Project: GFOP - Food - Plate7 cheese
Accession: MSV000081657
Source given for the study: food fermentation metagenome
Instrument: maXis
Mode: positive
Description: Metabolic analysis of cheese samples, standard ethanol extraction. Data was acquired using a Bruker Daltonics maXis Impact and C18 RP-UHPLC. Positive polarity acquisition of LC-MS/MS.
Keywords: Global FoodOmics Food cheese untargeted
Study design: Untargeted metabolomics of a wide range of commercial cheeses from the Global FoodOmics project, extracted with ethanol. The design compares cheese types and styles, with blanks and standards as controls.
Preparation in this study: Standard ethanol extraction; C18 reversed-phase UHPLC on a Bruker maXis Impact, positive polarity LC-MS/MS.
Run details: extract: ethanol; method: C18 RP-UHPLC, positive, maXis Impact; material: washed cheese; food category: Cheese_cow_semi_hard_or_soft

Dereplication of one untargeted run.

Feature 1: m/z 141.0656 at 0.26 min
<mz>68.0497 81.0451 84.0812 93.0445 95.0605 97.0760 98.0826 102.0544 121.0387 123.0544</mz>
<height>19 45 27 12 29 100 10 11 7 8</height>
<ann>"C4H6N+" "C4H5N2+" "" "C5H5N2+" "C5H7N2+" "C5H9N2+" "" "C4H8NO2+" "" "C6H7N2O+"</ann>
Annotation: Ion C6H9N2O2+, likely [M+H]+ of C6H8N2O2; structure open.

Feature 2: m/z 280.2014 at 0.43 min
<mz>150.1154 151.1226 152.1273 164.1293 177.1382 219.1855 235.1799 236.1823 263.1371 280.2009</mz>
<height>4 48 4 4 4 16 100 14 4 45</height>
<ann>"" "C9H15N2+" "" "" "C11H17N2+" "C14H23N2+" "C14H23N2O+" "" "" "precursor"</ann>
Annotation: Ion formula C15H26N3O2+; adduct and structure open.

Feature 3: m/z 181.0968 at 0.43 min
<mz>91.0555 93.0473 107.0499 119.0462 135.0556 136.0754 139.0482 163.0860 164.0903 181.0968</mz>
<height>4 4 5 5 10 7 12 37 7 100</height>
<ann>"" "" "C7H7O+" "" "C7H7N2O+" "C8H10NO+" "" "C9H11N2O+" "" "precursor"</ann>
Annotation: Ion formula C9H13N2O2+; adduct and structure open.

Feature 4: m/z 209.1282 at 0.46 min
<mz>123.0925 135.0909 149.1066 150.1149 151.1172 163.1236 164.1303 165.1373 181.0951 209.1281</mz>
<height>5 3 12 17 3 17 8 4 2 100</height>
<ann>"C7H11N2+" "C8H11N2+" "C9H13N2+" "C9H14N2+•" "" "C10H15N2+" "C10H16N2+•" "C10H17N2+" "" "precursor"</ann>
Annotation: Ion formula C11H17N2O2+; adduct and structure open.

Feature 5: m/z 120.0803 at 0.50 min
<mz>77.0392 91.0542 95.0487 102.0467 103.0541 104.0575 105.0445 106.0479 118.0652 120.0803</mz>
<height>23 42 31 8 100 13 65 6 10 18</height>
<ann>"C6H5+" "C7H7+" "" "" "C8H7+" "" "" "" "" "precursor"</ann>
Annotation: Ion formula C8H10N+; adduct and structure open.

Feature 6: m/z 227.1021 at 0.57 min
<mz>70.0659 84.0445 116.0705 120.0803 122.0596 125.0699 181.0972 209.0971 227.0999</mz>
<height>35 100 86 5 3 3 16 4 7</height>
<ann>"C4H8N+ pyrrolinium (proline/pyrrolidine immonium)" "C4H6NO+ (piece *C1CCC(=O)N1)" "C5H10NO2+" "" "" "C6H9N2O+" "C9H13N2O2+" "" "precursor"</ann>
Annotation: Level 2: PyroGlu-Pro | C10H14N2O4 | [M+H]+ | O=C1CCC(C(=O)N2CCCC2C(=O)O)N1 A positional isomer or stereoisomer could give the same spectrum.

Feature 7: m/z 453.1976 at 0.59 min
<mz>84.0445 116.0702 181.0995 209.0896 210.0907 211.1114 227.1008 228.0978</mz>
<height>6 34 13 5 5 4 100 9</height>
<ann>"C4H6NO+" "C5H10NO2+" "C14H13+" "" "C14H12NO+" "C15H15O+" "C10H15N2O4+" "C9H14N3O4+"</ann>
Annotation: Ion formula C20H29N4O8+; adduct and structure open.

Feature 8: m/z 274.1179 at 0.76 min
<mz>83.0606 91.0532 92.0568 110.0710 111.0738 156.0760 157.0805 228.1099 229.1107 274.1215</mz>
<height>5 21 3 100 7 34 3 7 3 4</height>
<ann>"C4H7N2+ (piece *Cc1cnc[nH]1)" "C7H7+ benzyl/tropylium" "" "C5H8N3+ histidine immonium" "" "C6H10N3O2+ (piece *NC(Cc1cnc[nH]1)C(=O)O)" "" "" "" ""</ann>
Annotation: [M+H]+ of C14H15N3O3; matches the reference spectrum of O=C(Cc1ccccc1)NC(Cc1cnc[nH]1)C(=O)O.
